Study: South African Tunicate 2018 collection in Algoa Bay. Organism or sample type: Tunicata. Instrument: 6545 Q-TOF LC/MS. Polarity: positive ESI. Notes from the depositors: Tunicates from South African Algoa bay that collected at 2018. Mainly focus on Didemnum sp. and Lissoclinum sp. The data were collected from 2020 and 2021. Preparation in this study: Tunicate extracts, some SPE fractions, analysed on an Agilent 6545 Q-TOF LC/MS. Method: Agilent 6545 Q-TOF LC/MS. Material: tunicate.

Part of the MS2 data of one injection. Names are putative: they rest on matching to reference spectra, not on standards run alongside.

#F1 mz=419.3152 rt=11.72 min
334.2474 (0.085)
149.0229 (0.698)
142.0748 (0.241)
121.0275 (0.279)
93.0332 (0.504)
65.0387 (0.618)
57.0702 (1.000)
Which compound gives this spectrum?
C26H42O4, seen as [M+H]+. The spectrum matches Diisononyl phthalate, CC(C)CCCCCCOC(=O)c1ccccc1C(=O)OCCCCCCC(C)C (MSI level 2). Isomers are not excluded.
Peak formulas, by exact mass: 57.0702 C4H9+; 65.0387 C5H5+; 93.0332 C6H5O+; 121.0275 C7H5O2+; 149.0229 C8H5O3+

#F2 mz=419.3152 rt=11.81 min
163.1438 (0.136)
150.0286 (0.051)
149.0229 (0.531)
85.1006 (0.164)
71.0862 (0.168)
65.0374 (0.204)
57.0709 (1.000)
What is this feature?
Neutral formula C26H42O4 ([M+H]+); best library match Diisononyl phthalate, SMILES CC(C)CCCCCCOC(=O)c1ccccc1C(=O)OCCCCCCC(C)C. A positional isomer or stereoisomer could give the same spectrum.
Peak formulas, by exact mass: 71.0862 C5H11+; 85.1006 C6H13+; 149.0229 C8H5O3+

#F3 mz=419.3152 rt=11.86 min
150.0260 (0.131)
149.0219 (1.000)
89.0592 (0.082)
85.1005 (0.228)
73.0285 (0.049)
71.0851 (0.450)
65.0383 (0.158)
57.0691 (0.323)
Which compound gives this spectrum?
Level 2: Diisononyl phthalate | C26H42O4 | [M+H]+ | CC(C)CCCCCCOC(=O)c1ccccc1C(=O)OCCCCCCC(C)C Could also be Maxacalcitol (C=C1C(=CC=C2CCCC3(C)C2CCC3C(C)OCCC(C)(C)O)CC(O)CC1O).
Peak formulas, by exact mass: 57.0691 C4H9+; 65.0383 C5H5+; 71.0851 C5H11+; 85.1005 C6H13+

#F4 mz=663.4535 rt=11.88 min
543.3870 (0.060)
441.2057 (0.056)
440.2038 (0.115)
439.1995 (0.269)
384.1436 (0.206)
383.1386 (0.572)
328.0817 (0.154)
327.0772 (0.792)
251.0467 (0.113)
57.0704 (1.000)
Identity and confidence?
Likely formula C42H63O4P ([M+H]+, ion C42H64O4P+). Confidence 0.96.
Structure candidates for C42H63O4P [M+H]+, most likely first: Tris(2,4-di-tert-butylphenyl)phosphate, CC(C)(C)c1ccc(OP(=O)(Oc2ccc(C(C)(C)C)cc2C(C)(C)C)Oc2ccc(C(C)(C)C)cc2C(C)(C)C)c(C(C)(C)C)c1: 0.46; tris[2-(2,4,4-trimethylpentan-2-yl)phenyl] phosphate, CC(C)(C)CC(C)(C)c1ccccc1OP(=O)(Oc1ccccc1C(C)(C)CC(C)(C)C)Oc1ccccc1C(C)(C)CC(C)(C)C: 0.05; none of these: 0.49
Peak formulas, by exact mass: 57.0704 C4H9+; 251.0467 C12H12O4P+; 327.0772 C18H16O4P+; 383.1386 C22H24O4P+

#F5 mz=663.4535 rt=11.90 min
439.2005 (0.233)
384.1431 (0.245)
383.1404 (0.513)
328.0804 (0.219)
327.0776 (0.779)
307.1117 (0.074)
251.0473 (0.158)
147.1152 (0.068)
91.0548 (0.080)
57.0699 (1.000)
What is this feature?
Likely formula C42H63O4P ([M+H]+, ion C42H64O4P+). Confidence 0.96.
Structure candidates for C42H63O4P [M+H]+, most likely first: Tris(2,4-di-tert-butylphenyl)phosphate, CC(C)(C)c1ccc(OP(=O)(Oc2ccc(C(C)(C)C)cc2C(C)(C)C)Oc2ccc(C(C)(C)C)cc2C(C)(C)C)c(C(C)(C)C)c1: 0.46; tris[2-(2,4,4-trimethylpentan-2-yl)phenyl] phosphate, CC(C)(C)CC(C)(C)c1ccccc1OP(=O)(Oc1ccccc1C(C)(C)CC(C)(C)C)Oc1ccccc1C(C)(C)CC(C)(C)C: 0.05; none of these: 0.49
Peak formulas, by exact mass: 57.0699 C4H9+; 91.0548 C7H7+; 251.0473 C12H12O4P+; 307.1117 C23H15O+; 327.0776 C18H16O4P+; 383.1404 C22H24O4P+; 439.2005 C26H32O4P+

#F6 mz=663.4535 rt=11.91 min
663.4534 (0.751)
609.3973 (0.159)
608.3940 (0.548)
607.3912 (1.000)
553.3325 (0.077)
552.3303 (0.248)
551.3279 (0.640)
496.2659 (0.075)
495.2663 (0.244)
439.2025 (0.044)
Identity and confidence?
Putatively Tris(2,4-di-tert-butylphenyl)phosphate (C42H63O4P, [M+H]+): CC(C)(C)c1ccc(OP(=O)(Oc2ccc(C(C)(C)C)cc2C(C)(C)C)Oc2ccc(C(C)(C)C)cc2C(C)(C)C)c(C(C)(C)C)c1.
Peak formulas, by exact mass: 439.2025 C26H32O4P+; 495.2663 C30H40O4P+; 551.3279 C34H48O4P+; 607.3912 C38H56O4P+; 663.4534 precursor

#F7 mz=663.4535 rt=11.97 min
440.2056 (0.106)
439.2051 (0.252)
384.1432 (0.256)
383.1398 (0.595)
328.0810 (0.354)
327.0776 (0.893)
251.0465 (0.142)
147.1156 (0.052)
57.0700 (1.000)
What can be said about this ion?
Likely formula C42H63O4P ([M+H]+, ion C42H64O4P+). Confidence 0.96.
Structure candidates for C42H63O4P [M+H]+, most likely first: Tris(2,4-di-tert-butylphenyl)phosphate, CC(C)(C)c1ccc(OP(=O)(Oc2ccc(C(C)(C)C)cc2C(C)(C)C)Oc2ccc(C(C)(C)C)cc2C(C)(C)C)c(C(C)(C)C)c1: 0.47; tris[2-(2,4,4-trimethylpentan-2-yl)phenyl] phosphate, CC(C)(C)CC(C)(C)c1ccccc1OP(=O)(Oc1ccccc1C(C)(C)CC(C)(C)C)Oc1ccccc1C(C)(C)CC(C)(C)C: 0.05; none of these: 0.48
Peak formulas, by exact mass: 57.0700 C4H9+; 251.0465 C12H12O4P+; 327.0776 C18H16O4P+; 383.1398 C22H24O4P+; 439.2051 C26H32O4P+

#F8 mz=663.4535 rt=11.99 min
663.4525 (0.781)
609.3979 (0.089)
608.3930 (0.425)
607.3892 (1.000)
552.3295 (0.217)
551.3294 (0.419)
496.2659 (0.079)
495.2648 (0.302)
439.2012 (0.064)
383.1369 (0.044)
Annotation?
Level 2: Tris(2,4-di-tert-butylphenyl)phosphate | C42H63O4P | [M+H]+ | CC(C)(C)c1ccc(OP(=O)(Oc2ccc(C(C)(C)C)cc2C(C)(C)C)Oc2ccc(C(C)(C)C)cc2C(C)(C)C)c(C(C)(C)C)c1.
Peak formulas, by exact mass: 439.2012 C26H32O4P+; 495.2648 C30H40O4P+; 551.3294 C34H48O4P+; 607.3892 C38H56O4P+; 663.4525 precursor

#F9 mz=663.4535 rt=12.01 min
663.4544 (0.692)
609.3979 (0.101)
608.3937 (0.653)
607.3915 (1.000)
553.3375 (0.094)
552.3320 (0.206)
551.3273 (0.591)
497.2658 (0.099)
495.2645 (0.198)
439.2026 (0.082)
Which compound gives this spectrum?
[M+H]+ of Tris(2,4-di-tert-butylphenyl)phosphate (C42H63O4P); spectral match. CC(C)(C)c1ccc(OP(=O)(Oc2ccc(C(C)(C)C)cc2C(C)(C)C)Oc2ccc(C(C)(C)C)cc2C(C)(C)C)c(C(C)(C)C)c1.
Peak formulas, by exact mass: 439.2026 C26H32O4P+; 495.2645 C30H40O4P+; 551.3273 C34H48O4P+; 607.3915 C38H56O4P+; 663.4544 precursor

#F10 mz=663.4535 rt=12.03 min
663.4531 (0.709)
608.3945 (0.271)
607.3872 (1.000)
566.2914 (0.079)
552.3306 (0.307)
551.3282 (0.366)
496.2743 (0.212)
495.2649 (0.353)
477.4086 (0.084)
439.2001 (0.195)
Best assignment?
Neutral formula C42H63O4P ([M+H]+); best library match Tris(2,4-di-tert-butylphenyl)phosphate, SMILES CC(C)(C)c1ccc(OP(=O)(Oc2ccc(C(C)(C)C)cc2C(C)(C)C)Oc2ccc(C(C)(C)C)cc2C(C)(C)C)c(C(C)(C)C)c1.
Peak formulas, by exact mass: 495.2649 C30H40O4P+; 496.2743 C30H41O4P+•; 551.3282 C34H48O4P+; 607.3872 C38H56O4P+; 663.4531 precursor

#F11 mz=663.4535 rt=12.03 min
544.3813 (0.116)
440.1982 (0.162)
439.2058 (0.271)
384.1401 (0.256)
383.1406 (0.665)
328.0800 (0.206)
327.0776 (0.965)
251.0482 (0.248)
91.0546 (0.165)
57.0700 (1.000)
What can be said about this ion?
Likely formula C42H63O4P ([M+H]+, ion C42H64O4P+). Likely class: Organic phosphoric acids and derivatives. Confidence 0.95.
Structure candidates for C42H63O4P [M+H]+, most likely first: Tris(2,4-di-tert-butylphenyl)phosphate, CC(C)(C)c1ccc(OP(=O)(Oc2ccc(C(C)(C)C)cc2C(C)(C)C)Oc2ccc(C(C)(C)C)cc2C(C)(C)C)c(C(C)(C)C)c1: 0.46; tris[2-(2,4,4-trimethylpentan-2-yl)phenyl] phosphate, CC(C)(C)CC(C)(C)c1ccccc1OP(=O)(Oc1ccccc1C(C)(C)CC(C)(C)C)Oc1ccccc1C(C)(C)CC(C)(C)C: 0.05; none of these: 0.49
Peak formulas, by exact mass: 57.0700 C4H9+; 91.0546 C7H7+; 327.0776 C18H16O4P+; 383.1406 C22H24O4P+

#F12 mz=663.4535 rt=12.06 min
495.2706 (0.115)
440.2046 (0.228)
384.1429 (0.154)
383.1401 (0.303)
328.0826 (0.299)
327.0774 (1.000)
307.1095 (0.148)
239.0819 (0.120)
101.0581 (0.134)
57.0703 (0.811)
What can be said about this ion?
Likely formula C42H63O4P ([M+H]+, ion C42H64O4P+). Confidence 0.93.
Structure candidates for C42H63O4P [M+H]+, most likely first: Tris(2,4-di-tert-butylphenyl)phosphate, CC(C)(C)c1ccc(OP(=O)(Oc2ccc(C(C)(C)C)cc2C(C)(C)C)Oc2ccc(C(C)(C)C)cc2C(C)(C)C)c(C(C)(C)C)c1: 0.27; tris[2-(2,4,4-trimethylpentan-2-yl)phenyl] phosphate, CC(C)(C)CC(C)(C)c1ccccc1OP(=O)(Oc1ccccc1C(C)(C)CC(C)(C)C)Oc1ccccc1C(C)(C)CC(C)(C)C: 0.05; tris[4-(2,4,4-trimethylpentan-2-yl)phenyl] phosphate, CC(C)(C)CC(C)(C)c1ccc(OP(=O)(Oc2ccc(C(C)(C)CC(C)(C)C)cc2)Oc2ccc(C(C)(C)CC(C)(C)C)cc2)cc1: 0.03; none of these: 0.65
Peak formulas, by exact mass: 57.0703 C4H9+; 239.0819 C12H16O3P+; 307.1095 C16H20O4P+; 327.0774 C18H16O4P+; 383.1401 C22H24O4P+

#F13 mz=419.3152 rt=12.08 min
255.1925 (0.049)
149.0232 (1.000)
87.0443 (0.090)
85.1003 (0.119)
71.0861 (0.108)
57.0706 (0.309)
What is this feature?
Formula C26H42O4 ([M+H]+), rings plus double bonds: 6. No structure assigned.
Peak formulas, by exact mass: 57.0706 C4H9+; 71.0861 C5H11+; 85.1003 C6H13+; 87.0443 C4H7O2+; 149.0232 C8H5O3+

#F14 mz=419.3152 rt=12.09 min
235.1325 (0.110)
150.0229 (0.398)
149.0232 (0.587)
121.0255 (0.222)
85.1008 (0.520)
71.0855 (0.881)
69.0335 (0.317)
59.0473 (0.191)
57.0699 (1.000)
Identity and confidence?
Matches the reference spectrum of Diisononyl phthalate. Formula C26H42O4, ion [M+H]+, structure CC(C)CCCCCCOC(=O)c1ccccc1C(=O)OCCCCCCC(C)C. The isomer Maxacalcitol (C=C1C(=CC=C2CCCC3(C)C2CCC3C(C)OCCC(C)(C)O)CC(O)CC1O) fits about as well.
Peak formulas, by exact mass: 57.0699 C4H9+; 71.0855 C5H11+; 85.1008 C6H13+; 149.0232 C8H5O3+

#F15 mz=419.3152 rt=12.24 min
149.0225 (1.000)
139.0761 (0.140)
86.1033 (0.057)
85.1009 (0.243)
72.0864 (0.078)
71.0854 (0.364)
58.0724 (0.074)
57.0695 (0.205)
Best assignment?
C26H43O4+ fits the precursor and fragments; [M+H]+ of C26H42O4. Structure not assigned.
Peak formulas, by exact mass: 57.0695 C4H9+; 71.0854 C5H11+; 85.1009 C6H13+; 139.0761 C8H11O2+; 149.0225 C8H5O3+

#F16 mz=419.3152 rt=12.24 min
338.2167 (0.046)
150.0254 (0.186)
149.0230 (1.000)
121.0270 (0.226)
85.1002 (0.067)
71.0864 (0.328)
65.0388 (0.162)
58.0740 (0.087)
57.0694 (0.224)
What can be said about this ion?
[M+H]+, C26H42O4, c1ccc(C(=O)OCCCCCCC(C)C)c(C(=O)OCCCCCCC(C)C)c1, Diisononyl phthalate [level 2] Stereochemistry is not determined.
Peak formulas, by exact mass: 57.0694 C4H9+; 65.0388 C5H5+; 71.0864 C5H11+; 149.0230 C8H5O3+

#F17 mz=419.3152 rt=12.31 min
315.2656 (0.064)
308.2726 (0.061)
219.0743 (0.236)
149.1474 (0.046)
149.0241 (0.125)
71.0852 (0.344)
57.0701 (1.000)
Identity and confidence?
Likely formula C26H42O4 ([M+H]+, ion C26H43O4+). Likely class: Benzene and substituted derivatives. Confidence 0.92.
Structure candidates for C26H42O4 [M+H]+, most likely first: Diisononyl phthalate, CC(C)CCCCCCOC(=O)c1ccccc1C(=O)OCCCCCCC(C)C: 0.30; Maxacalcitol, C=C1C(=CC=C2CCCC3(C)C2CCC3C(C)OCCC(C)(C)O)CC(O)CC1O: 0.08; Bis(3,5,5-trimethylhexyl) phthalate, CC(CCOC(=O)c1ccccc1C(=O)OCCC(C)CC(C)(C)C)CC(C)(C)C: 0.05; none of these: 0.57
Peak formulas, by exact mass: 57.0701 C4H9+; 71.0852 C5H11+; 149.0241 C8H5O3+

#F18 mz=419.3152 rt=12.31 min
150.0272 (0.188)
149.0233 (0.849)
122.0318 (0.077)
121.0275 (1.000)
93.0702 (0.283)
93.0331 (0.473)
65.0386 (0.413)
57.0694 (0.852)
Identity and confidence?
[M+H]+, C26H42O4, CC(C)CCCCCCOC(=O)c1ccccc1C(=O)OCCCCCCC(C)C, Diisononyl phthalate [level 2] No standard was run, so an isomer is possible.
Peak formulas, by exact mass: 57.0694 C4H9+; 65.0386 C5H5+; 93.0331 C6H5O+; 121.0275 C7H5O2+; 149.0233 C8H5O3+

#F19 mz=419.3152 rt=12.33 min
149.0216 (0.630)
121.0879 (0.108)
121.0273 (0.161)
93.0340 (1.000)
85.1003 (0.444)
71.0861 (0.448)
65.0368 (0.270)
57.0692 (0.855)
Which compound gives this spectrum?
C26H42O4, seen as [M+H]+. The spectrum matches Diisononyl phthalate, O(CCCCCCC(C)C)C(=O)c1ccccc1C(=O)OCCCCCCC(C)C (MSI level 2). Isomers are not excluded.
Peak formulas, by exact mass: 57.0692 C4H9+; 71.0861 C5H11+; 93.0340 C6H5O+; 121.0273 C7H5O2+

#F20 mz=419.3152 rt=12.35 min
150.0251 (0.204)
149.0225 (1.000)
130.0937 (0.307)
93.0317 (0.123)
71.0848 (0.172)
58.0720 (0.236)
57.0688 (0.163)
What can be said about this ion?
Likely formula C26H42O4 ([M+H]+, ion C26H43O4+). Confidence 0.95.
Structure candidates for C26H42O4 [M+H]+, most likely first: Diisononyl phthalate, CC(C)CCCCCCOC(=O)c1ccccc1C(=O)OCCCCCCC(C)C: 0.26; Octyl decyl phthalate, CCCCCCCCCCOC(=O)c1ccccc1C(=O)OCCCCCCCC: 0.06; Dinonyl phthalate, CCCCCCCCCOC(=O)c1ccccc1C(=O)OCCCCCCCCC: 0.04; none of these: 0.64
Peak formulas, by exact mass: 71.0848 C5H11+; 149.0225 C8H5O3+

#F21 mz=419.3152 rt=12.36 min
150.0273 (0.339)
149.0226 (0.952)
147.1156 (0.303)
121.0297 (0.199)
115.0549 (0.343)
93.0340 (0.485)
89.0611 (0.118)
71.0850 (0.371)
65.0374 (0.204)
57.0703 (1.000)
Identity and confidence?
[M+H]+ of C26H42O4. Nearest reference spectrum Diisononyl phthalate, CC(C)CCCCCCOC(=O)c1ccccc1C(=O)OCCCCCCC(C)C; the fit is partial, so an isomer is as likely.
Peak formulas, by exact mass: 57.0703 C4H9+; 71.0850 C5H11+; 93.0340 C6H5O+; 149.0226 C8H5O3+

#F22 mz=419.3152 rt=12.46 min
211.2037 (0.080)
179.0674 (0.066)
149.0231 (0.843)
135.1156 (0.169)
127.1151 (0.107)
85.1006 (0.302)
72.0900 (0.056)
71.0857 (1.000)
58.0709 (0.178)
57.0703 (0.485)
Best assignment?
C26H42O4, seen as [M+H]+. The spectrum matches Diisononyl phthalate, CC(C)CCCCCCOC(=O)c1ccccc1C(=O)OCCCCCCC(C)C (MSI level 2). No standard was run, so an isomer is possible.
Peak formulas, by exact mass: 57.0703 C4H9+; 71.0857 C5H11+; 85.1006 C6H13+; 149.0231 C8H5O3+

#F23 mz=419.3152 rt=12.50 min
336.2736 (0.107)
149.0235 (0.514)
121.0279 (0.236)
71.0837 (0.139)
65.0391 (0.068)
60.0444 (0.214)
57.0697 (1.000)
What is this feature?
[M+H]+ of Diisononyl phthalate (C26H42O4); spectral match. C(C)(C)CCCCCCOC(=O)c1ccccc1C(=O)OCCCCCCC(C)C No standard was run, so an isomer is possible.
Peak formulas, by exact mass: 57.0697 C4H9+; 65.0391 C5H5+; 121.0279 C7H5O2+; 149.0235 C8H5O3+

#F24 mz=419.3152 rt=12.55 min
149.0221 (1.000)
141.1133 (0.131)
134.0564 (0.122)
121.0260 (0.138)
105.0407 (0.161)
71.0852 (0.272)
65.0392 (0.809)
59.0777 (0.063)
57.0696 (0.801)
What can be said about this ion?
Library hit: Diisononyl phthalate; C26H42O4; [M+H]+; C(CCCOC(=O)c1ccccc1C(=O)OCCCCCCC(C)C)CCC(C)C. Stereochemistry is not determined.
Peak formulas, by exact mass: 57.0696 C4H9+; 65.0392 C5H5+; 71.0852 C5H11+

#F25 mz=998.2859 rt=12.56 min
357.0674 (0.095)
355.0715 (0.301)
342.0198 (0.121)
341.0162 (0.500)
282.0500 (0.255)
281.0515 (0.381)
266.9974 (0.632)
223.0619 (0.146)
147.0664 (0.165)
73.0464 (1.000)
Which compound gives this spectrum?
Not annotated.

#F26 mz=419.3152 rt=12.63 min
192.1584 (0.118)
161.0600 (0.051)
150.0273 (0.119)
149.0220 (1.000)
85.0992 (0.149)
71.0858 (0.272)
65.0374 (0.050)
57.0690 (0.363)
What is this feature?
[M+H]+ of Diisononyl phthalate (C26H42O4); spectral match. CC(C)CCCCCCOC(=O)c1ccccc1C(=O)OCCCCCCC(C)C The isomer Maxacalcitol (C=C1C(=CC=C2CCCC3(C)C2CCC3C(C)OCCC(C)(C)O)CC(O)CC1O) fits about as well.
Peak formulas, by exact mass: 57.0690 C4H9+; 71.0858 C5H11+

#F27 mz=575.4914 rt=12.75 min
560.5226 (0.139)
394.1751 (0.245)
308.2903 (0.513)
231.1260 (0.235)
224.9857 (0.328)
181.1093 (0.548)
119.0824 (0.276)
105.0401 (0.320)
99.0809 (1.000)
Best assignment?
Likely formula C34H68N2O2 ([M+K]+, ion C34H68KN2O2+). This ion alone may not settle the call. Confidence 0.90.
Peak formulas, by exact mass: 99.0809 C6H11O+; 119.0824 C4H11N2O2+; 181.1093 C8H18KN2+; 231.1260 C12H20KN2+

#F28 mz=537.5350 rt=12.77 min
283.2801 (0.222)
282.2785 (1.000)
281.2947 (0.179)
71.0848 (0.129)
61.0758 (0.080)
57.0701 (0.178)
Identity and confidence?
The ion is C34H69N2O2+. Confidence 1.00.
Peak formulas, by exact mass: 57.0701 C4H9+; 61.0758 C2H9N2+; 71.0848 C5H11+; 281.2947 C18H37N2+; 282.2785 C18H36NO+

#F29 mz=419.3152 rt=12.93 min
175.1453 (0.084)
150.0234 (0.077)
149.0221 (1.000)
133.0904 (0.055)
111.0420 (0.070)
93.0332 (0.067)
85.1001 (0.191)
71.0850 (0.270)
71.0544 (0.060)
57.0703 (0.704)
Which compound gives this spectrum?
Level 2: Diisononyl phthalate | C26H42O4 | [M+H]+ | CC(C)CCCCCCOC(=O)c1ccccc1C(=O)OCCCCCCC(C)C Ambiguous: Maxacalcitol (C=C1C(=CC=C2CCCC3(C)C2CCC3C(C)OCCC(C)(C)O)CC(O)CC1O) fits too.
Peak formulas, by exact mass: 57.0703 C4H9+; 71.0850 C5H11+; 93.0332 C6H5O+

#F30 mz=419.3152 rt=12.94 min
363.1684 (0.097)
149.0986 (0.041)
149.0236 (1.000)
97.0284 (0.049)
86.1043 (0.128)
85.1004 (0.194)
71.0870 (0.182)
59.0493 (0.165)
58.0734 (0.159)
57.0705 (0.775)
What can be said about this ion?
[M+H]+ of C26H42O4. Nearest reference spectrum Diisononyl phthalate, CC(C)CCCCCCOC(=O)c1ccccc1C(=O)OCCCCCCC(C)C; the fit is partial, so an isomer is as likely.
Peak formulas, by exact mass: 57.0705 C4H9+; 85.1004 C6H13+; 149.0236 C8H5O3+

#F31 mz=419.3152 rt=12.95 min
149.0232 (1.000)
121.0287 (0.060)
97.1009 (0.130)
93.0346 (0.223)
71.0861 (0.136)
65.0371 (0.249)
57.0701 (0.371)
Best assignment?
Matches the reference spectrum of Diisononyl phthalate. Formula C26H42O4, ion [M+H]+, structure CC(C)CCCCCCOC(=O)c1ccccc1C(=O)OCCCCCCC(C)C. A positional isomer or stereoisomer could give the same spectrum.
Peak formulas, by exact mass: 57.0701 C4H9+; 71.0861 C5H11+; 121.0287 C7H5O2+; 149.0232 C8H5O3+

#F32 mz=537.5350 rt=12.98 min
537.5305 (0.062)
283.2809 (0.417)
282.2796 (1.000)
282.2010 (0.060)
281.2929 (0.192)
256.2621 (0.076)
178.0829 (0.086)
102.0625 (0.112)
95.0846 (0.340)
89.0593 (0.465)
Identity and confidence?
The ion is C34H69N2O2+. Confidence 1.00.
Peak formulas, by exact mass: 95.0846 C7H11+; 256.2621 C16H34NO+; 282.2796 C18H36NO+; 537.5305 precursor

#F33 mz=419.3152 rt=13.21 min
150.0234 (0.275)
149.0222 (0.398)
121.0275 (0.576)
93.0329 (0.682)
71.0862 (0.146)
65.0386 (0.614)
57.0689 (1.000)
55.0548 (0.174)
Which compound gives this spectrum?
Putatively Diisononyl phthalate (C26H42O4, [M+H]+): CC(C)CCCCCCOC(=O)c1ccccc1C(=O)OCCCCCCC(C)C Isomers are not excluded.
Peak formulas, by exact mass: 57.0689 C4H9+; 65.0386 C5H5+; 71.0862 C5H11+; 93.0329 C6H5O+; 121.0275 C7H5O2+

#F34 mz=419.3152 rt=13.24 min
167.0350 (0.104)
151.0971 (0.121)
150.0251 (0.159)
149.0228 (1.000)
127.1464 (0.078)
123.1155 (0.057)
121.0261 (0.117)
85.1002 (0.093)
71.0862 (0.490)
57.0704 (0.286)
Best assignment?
Formula C26H42O4, ion [M+H]+. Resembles Diisononyl phthalate (CC(C)CCCCCCOC(=O)c1ccccc1C(=O)OCCCCCCC(C)C) but not peak for peak; possibly an isomer. Could also be Maxacalcitol (C=C1C(=CC=C2CCCC3(C)C2CCC3C(C)OCCC(C)(C)O)CC(O)CC1O).
Peak formulas, by exact mass: 57.0704 C4H9+; 71.0862 C5H11+; 85.1002 C6H13+; 149.0228 C8H5O3+

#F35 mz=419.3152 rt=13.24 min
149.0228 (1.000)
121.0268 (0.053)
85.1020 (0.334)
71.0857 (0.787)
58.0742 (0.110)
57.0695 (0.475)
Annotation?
[M+H]+ of Diisononyl phthalate (C26H42O4); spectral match. CC(C)CCCCCCOC(=O)c1ccccc1C(=O)OCCCCCCC(C)C Alternative with the same formula: Maxacalcitol (C=C1C(=CC=C2CCCC3(C)C2CCC3C(C)OCCC(C)(C)O)CC(O)CC1O).
Peak formulas, by exact mass: 57.0695 C4H9+; 71.0857 C5H11+; 85.1020 C6H13+; 149.0228 C8H5O3+

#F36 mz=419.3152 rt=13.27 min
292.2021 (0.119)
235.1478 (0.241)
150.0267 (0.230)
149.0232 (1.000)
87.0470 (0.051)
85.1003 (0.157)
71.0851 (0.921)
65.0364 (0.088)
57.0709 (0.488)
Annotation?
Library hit: Diisononyl phthalate; C26H42O4; [M+H]+; c1cccc(C(=O)OCCCCCCC(C)C)c1C(=O)OCCCCCCC(C)C. A positional isomer or stereoisomer could give the same spectrum.
Peak formulas, by exact mass: 71.0851 C5H11+; 85.1003 C6H13+; 149.0232 C8H5O3+

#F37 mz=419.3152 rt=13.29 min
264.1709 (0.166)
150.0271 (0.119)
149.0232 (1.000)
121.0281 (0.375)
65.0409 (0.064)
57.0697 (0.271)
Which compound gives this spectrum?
Level 3: C26H42O4 | [M+H]+ | Diisononyl phthalate or isomer | O(CCCCCCC(C)C)C(=O)c1ccccc1C(=O)OCCCCCCC(C)C.
Peak formulas, by exact mass: 57.0697 C4H9+; 121.0281 C7H5O2+; 149.0232 C8H5O3+

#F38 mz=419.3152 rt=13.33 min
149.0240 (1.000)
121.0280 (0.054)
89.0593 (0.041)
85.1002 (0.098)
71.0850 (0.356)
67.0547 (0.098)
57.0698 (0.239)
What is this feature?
Diisononyl phthalate, C26H42O4, [M+H]+, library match (level 2). SMILES CC(C)CCCCCCOC(=O)c1ccccc1C(=O)OCCCCCCC(C)C No standard was run, so an isomer is possible.
Peak formulas, by exact mass: 57.0698 C4H9+; 71.0850 C5H11+; 85.1002 C6H13+; 121.0280 C7H5O2+; 149.0240 C8H5O3+
